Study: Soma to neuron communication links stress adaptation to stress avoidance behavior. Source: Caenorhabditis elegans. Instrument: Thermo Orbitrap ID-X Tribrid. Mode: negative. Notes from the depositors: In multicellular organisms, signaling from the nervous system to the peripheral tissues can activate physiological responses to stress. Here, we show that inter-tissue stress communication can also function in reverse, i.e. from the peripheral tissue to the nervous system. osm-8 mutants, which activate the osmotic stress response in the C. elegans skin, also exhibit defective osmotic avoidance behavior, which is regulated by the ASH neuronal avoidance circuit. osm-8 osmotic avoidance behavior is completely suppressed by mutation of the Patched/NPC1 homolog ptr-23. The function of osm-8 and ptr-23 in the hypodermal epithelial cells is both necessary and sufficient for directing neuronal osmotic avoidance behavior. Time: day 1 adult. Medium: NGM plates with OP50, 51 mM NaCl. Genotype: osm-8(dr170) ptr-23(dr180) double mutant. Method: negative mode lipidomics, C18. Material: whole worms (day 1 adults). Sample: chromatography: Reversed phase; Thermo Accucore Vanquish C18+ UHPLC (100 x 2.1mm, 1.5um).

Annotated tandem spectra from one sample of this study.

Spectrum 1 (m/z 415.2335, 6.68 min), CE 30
59.0139[100][C2H3O2-] 87.0091[28][C3H3O3-] 125.0601[16][C7H9O2-] 143.0715[25][C7H11O3-] 310.6800[16] 321.9357[15]
415.2366[23][precursor]
Result: The ion is C21H35O8-.

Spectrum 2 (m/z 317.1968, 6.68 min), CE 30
51.9198[15] 57.0349[21][C3H5O-] 59.0139[100][C2H3O2-] 87.0088[33][C3H3O3-] 99.0452[60][C5H7O2-] 257.1033[17]
317.2006[27][precursor]
Result: The ion is C16H29O6-.

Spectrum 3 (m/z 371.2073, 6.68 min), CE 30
59.0139[100][C2H3O2-] 73.0289[25][C3H5O2-] 87.0088[47][C3H3O3-] 91.8728[30]
Result: The ion is C19H31O7-.

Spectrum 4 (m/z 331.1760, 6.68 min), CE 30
59.0138[100][C2H3O2-] 62.9264[8] 87.0084[14][C3H3O3-] 90.9922[7] 99.0449[11][C5H7O2-] 99.9639[6]
102.0985[7] 123.0708[6] 271.1200[12]
Result: The ion is C16H27O7-.

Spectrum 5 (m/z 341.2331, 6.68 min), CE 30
59.0138[51][C2H3O2-] 87.0091[38][C3H3O3-] 112.9557[29] 113.0616[28][C6H9O2-] 341.2336[100][precursor]
Result: The ion is C19H33O5-.

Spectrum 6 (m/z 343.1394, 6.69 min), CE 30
59.0138[100][C2H3O2-] 87.0090[26][C3H3O3-] 150.9250[18] 172.0369[19][C7H8O5-•]
Result: The ion is C16H23O8-.

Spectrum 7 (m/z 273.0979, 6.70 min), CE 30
59.0139[100][C2H3O2-] 87.0088[97][C3H3O3-] 93.8973[22] 213.0774[89][C10H13O5-] 273.0987[88][precursor]
Result: The ion is C12H17O7-.

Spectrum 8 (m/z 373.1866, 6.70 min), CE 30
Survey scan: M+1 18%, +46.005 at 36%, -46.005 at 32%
57.0345[28][C3H5O-] 59.0138[100][C2H3O2-] 87.0089[24][C3H3O3-] 143.0711[23][C7H11O3-] 268.0097[18] 278.2204[18]
291.0319[20]
Result: The ion is C18H29O8-.

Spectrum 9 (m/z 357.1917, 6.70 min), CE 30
59.0140[100][C2H3O2-] 83.9159[30] 87.0090[44][C3H3O3-] 143.0708[40][C7H11O3-] 357.1893[37][precursor]
Result: The ion is C18H29O7-.

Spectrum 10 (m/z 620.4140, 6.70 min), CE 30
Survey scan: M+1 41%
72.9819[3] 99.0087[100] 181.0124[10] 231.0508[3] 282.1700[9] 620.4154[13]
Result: No annotation.

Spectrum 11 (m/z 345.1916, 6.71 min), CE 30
57.0346[17][C3H5O-] 59.0137[100][C2H3O2-] 87.0086[21][C3H3O3-] 114.0970[17] 176.1085[16] 247.2690[16]
249.8167[15]
Result: The ion is C17H29O7-.

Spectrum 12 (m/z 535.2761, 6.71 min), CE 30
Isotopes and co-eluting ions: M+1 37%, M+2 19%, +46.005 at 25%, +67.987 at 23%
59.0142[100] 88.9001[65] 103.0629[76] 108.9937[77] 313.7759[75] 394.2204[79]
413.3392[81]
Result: Unknown.

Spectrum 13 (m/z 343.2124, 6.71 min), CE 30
59.0138[100][C2H3O2-] 113.0619[32] 117.8719[25]
Result: The ion is C18H31O6-.

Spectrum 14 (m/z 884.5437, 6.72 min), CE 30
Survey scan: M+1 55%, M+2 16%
168.0431[5][C4H11NO4P-] 203.1806[3] 224.0694[4] 257.2276[19][C19H29-] 301.2173[100][C20H29O2-] 302.2207[8]
526.2941[8][C27H45NO7P-] 810.5091[12][C47H73NO8P-] 811.5116[3]
Result: Lipid: PC 20:5_20:5 (C48H76NO8P, [M+CH3COO]-).

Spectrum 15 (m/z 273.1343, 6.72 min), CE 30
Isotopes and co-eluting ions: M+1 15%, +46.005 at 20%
59.0138[97][C2H3O2-] 62.0601[19] 71.0357[20] 87.0092[46][C3H3O3-] 150.9382[17] 169.0873[22][C9H13O3-]
213.0768[88][C10H13O5-] 242.9750[18] 273.1343[100][precursor]
Result: The ion is C13H21O6-.

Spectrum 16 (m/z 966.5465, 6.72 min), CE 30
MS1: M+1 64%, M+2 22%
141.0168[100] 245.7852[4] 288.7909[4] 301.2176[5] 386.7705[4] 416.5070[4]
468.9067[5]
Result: Unassigned.

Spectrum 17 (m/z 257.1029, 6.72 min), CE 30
57.0342[35][C3H5O-] 59.0139[45][C2H3O2-] 87.0087[52][C3H3O3-] 113.9055[33] 129.9098[33] 153.0925[67][C9H13O2-]
155.0714[36][C8H11O3-] 168.9496[34] 249.9015[36] 257.1032[100][precursor]
Result: The ion is C12H17O6-.

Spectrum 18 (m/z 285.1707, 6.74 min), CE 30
59.0139[100][C2H3O2-] 73.0295[51][C3H5O2-] 87.0087[46][C3H3O3-] 227.1284[47][C12H19O4-]
Result: The ion is C15H25O5-.

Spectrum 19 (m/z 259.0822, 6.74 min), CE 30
57.0346[16][C3H5O-] 59.0139[43][C2H3O2-] 73.0297[17][C3H5O2-] 87.0087[100][C3H3O3-] 99.0450[21][C5H7O2-] 113.0614[16][C6H9O2-]
121.8800[12] 143.0719[14][C7H11O3-] 259.0854[28][precursor]
Result: The ion is C11H15O7-.

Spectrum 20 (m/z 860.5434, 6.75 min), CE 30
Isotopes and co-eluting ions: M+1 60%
168.0429[7][C4H11NO4P-] 224.0697[5][C7H15NO5P-] 257.2279[5][C19H29-] 275.2018[49][C18H27O2-] 275.2398[2] 277.1765[2]
277.2173[100][C18H29O2-] 278.2216[5] 301.2175[28][C20H29O2-] 303.2331[49][C20H31O2-] 304.2369[3] 526.2959[4]
528.3086[3] 786.5079[23][C45H73NO8P-] 787.5014[2]
Result: PC 38:8, C46H76NO8P, [M+CH3COO]-; phosphatidylcholine by its class-specific fragments.

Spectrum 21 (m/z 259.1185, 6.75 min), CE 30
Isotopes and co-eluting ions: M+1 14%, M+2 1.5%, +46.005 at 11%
59.0139[57][C2H3O2-] 60.0797[15] 87.0086[100][C3H3O3-] 99.0453[19][C5H7O2-] 111.0818[19][C7H11O-] 143.0716[28][C7H11O3-]
153.0935[16] 215.0960[18] 222.7405[12] 259.1196[98][precursor]
Result: The ion is C12H19O6-.

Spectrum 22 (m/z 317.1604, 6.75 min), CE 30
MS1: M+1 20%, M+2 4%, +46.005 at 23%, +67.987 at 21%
57.0344[25][C3H5O-] 59.0137[100][C2H3O2-] 95.0499[16][C6H7O-] 99.0454[51][C5H7O2-] 257.1047[19] 317.1591[35][precursor]
Result: Tentative composition C15H25O7-.

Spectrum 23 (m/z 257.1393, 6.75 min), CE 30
59.0139[38][C2H3O2-] 87.0090[54][C3H3O3-] 137.0613[30][C8H9O2-] 153.0918[35][C9H13O2-] 226.0603[25] 257.1404[100][precursor]
Result: The ion is C13H21O5-.

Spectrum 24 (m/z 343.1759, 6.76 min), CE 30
59.0138[100][C2H3O2-] 72.9413[18] 87.0090[27][C3H3O3-] 113.0608[20][C6H9O2-] 117.9400[20] 126.9690[19]
Result: The ion is C17H27O7-.

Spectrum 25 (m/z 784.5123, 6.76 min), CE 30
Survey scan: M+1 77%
227.2006[60] 263.2018[28][C17H27O2-] 275.2015[100][C18H27O2-] 327.8838[13] 386.0609[12] 417.4446[13]
500.1230[12] 597.4763[13][C38H63NO4-•] 710.4755[32][C39H69NO8P-]
Result: phosphatidylcholine; PC 14:0_18:4; C40H72NO8P; [M+CH3COO]-.

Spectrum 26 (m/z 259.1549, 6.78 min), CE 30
57.0345[15][C3H5O-] 59.0139[52][C2H3O2-] 73.0295[12][C3H5O2-] 87.0087[100][C3H3O3-] 99.0450[23][C5H7O2-] 104.9795[12]
111.0812[14][C7H11O-] 188.1580[12] 259.1528[24][precursor]
Result: The ion is C13H23O5-.

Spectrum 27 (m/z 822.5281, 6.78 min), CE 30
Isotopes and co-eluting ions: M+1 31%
206.8015[27] 239.2014[50][C15H27O2-] 253.2182[88][C16H29O2-] 263.2025[100][C17H27O2-] 265.2169[55][C17H29O2-] 275.2016[40][C18H27O2-]
277.2186[91] 748.4918[36][C42H71NO8P-]
Result: Level 3: PC 35:6 | C43H74NO8P | [M+CH3COO]-.

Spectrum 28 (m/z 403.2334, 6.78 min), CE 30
57.0347[26][C3H5O-] 59.0139[100][C2H3O2-] 87.0090[28][C3H3O3-] 97.0660[37][C6H9O-] 99.0451[36][C5H7O2-] 113.0610[43][C6H9O2-]
Result: The ion is C20H35O8-.

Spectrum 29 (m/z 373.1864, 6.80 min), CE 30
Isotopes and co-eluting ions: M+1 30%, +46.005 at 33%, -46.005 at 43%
51.9776[22] 59.0138[100][C2H3O2-] 87.0091[34][C3H3O3-] 99.0446[22][C5H7O2-]
Result: The ion is C18H29O8-.
